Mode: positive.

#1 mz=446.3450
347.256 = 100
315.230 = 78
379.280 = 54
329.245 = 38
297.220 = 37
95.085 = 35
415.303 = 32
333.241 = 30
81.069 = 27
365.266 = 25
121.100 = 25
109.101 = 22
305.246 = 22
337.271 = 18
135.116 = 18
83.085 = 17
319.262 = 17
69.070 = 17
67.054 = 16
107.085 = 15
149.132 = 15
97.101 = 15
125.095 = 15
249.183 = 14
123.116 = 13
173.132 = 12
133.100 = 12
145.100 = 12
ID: C24H48NO6+; most likely C24H44O6 as [M+NH4]+. No structure assigned. Confidence 0.97. It comes off at 669 s.
Peak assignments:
67.054 = C5H7+
69.070 = C5H9+
81.069 = C6H9+
83.085 = C6H11+
95.085 = C7H11+
97.101 = C7H13+
107.085 = C8H11+
109.101 = C8H13+
121.100 = C9H13+
123.116 = C9H15+
125.095 = C8H13O+
133.100 = C10H13+
135.116 = C10H15+
145.100 = C11H13+
149.132 = C11H17+
173.132 = C13H17+
315.230 = C21H31O2+
319.262 = C21H35O2+
329.245 = C22H33O2+
333.241 = C21H33O3+
337.271 = C21H37O3+
347.256 = C22H35O3+
365.266 = C22H37O4+
415.303 = C23H43O6+

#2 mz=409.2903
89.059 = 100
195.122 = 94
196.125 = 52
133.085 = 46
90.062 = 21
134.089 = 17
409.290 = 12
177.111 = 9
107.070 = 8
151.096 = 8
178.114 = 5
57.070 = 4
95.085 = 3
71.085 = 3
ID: The ion is C22H42NaO5+. Confidence 0.91. It comes off at 669 s.
Peak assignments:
57.070 = C4H9+
107.070 = C4H11O3+
151.096 = C6H15O4+
195.122 = C8H19O5+
409.290 = C22H42NaO5+ precursor

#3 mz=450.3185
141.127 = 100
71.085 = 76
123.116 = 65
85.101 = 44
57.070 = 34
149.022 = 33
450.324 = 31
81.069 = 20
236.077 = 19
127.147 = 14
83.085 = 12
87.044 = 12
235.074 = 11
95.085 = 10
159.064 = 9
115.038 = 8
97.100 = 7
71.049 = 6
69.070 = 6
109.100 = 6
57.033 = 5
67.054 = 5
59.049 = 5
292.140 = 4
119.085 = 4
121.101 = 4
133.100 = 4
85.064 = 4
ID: The ion is C26H44NO5+. Confidence 0.98. It comes off at 670 s.
Peak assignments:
57.033 = C3H5O+
57.070 = C4H9+
59.049 = C3H7O+
67.054 = C5H7+
69.070 = C5H9+
71.049 = C4H7O+
71.085 = C5H11+
81.069 = C6H9+
83.085 = C6H11+
85.064 = C5H9O+
85.101 = C6H13+
87.044 = C4H7O2+
95.085 = C7H11+
97.100 = C7H13+
109.100 = C8H13+
115.038 = C5H7O3+
119.085 = C9H11+
121.101 = C9H13+
123.116 = C9H15+
127.147 = C9H19+
133.100 = C10H13+
141.127 = C9H17O+
149.022 = C8H5O3+
159.064 = C7H11O4+

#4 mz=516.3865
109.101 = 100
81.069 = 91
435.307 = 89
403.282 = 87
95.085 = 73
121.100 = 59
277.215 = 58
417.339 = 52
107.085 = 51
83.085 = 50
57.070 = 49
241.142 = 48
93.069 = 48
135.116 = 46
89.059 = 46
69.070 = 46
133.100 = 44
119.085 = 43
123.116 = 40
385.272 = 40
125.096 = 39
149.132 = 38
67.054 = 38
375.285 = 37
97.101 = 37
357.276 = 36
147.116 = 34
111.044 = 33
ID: The ion is C28H54NO7+. Confidence 0.91. It comes off at 670 s.
Peak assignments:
57.070 = C4H9+
67.054 = C5H7+
69.070 = C5H9+
81.069 = C6H9+
83.085 = C6H11+
93.069 = C7H9+
95.085 = C7H11+
97.101 = C7H13+
107.085 = C8H11+
109.101 = C8H13+
111.044 = C6H7O2+
119.085 = C9H11+
121.100 = C9H13+
123.116 = C9H15+
125.096 = C8H13O+
133.100 = C10H13+
135.116 = C10H15+
147.116 = C11H15+
149.132 = C11H17+
241.142 = C13H21O4+
277.215 = C18H29O2+
385.272 = C25H37O3+
403.282 = C25H39O4+
435.307 = C26H43O5+

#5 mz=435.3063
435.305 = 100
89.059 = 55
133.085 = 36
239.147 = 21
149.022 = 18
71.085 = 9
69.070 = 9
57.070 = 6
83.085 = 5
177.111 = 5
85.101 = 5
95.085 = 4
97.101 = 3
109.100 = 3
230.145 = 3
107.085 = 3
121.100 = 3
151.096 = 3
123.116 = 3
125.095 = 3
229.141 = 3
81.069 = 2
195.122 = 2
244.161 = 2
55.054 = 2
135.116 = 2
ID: C24H44NaO5+; most likely C24H44O5 as [M+Na]+. No structure assigned. Another ion of the same compound would help confirm this. Confidence 0.91. It comes off at 668 s.
Peak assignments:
57.070 = C4H9+
69.070 = C5H9+
71.085 = C5H11+
81.069 = C6H9+
83.085 = C6H11+
85.101 = C6H13+
95.085 = C7H11+
97.101 = C7H13+
107.085 = C8H11+
109.100 = C8H13+
121.100 = C9H13+
123.116 = C9H15+
125.095 = C8H13O+
151.096 = C6H15O4+
195.122 = C8H19O5+
229.141 = C12H21O4+
435.305 = C24H44NaO5+ precursor

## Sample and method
Listed for the study as a whole: environmental samples, Synechococcus
MS platform: Q Exactive Plus
Preparation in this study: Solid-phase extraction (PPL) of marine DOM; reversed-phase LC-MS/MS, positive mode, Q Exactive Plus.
Study design: Interlaboratory comparison of LC-MS analysis of marine dissolved organic matter and algal extracts. Samples include an algal extract (A), a marine sample (M), and mixtures of the algal extract spiked into M at different amounts, run in triplicate.
Method: positive mode MS2, Q Exactive Plus
Material: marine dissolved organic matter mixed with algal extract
Title: DOM Inter-Laboratory-LCMS-2021-Lab030
Tags: DOM, Interlab study
Accession: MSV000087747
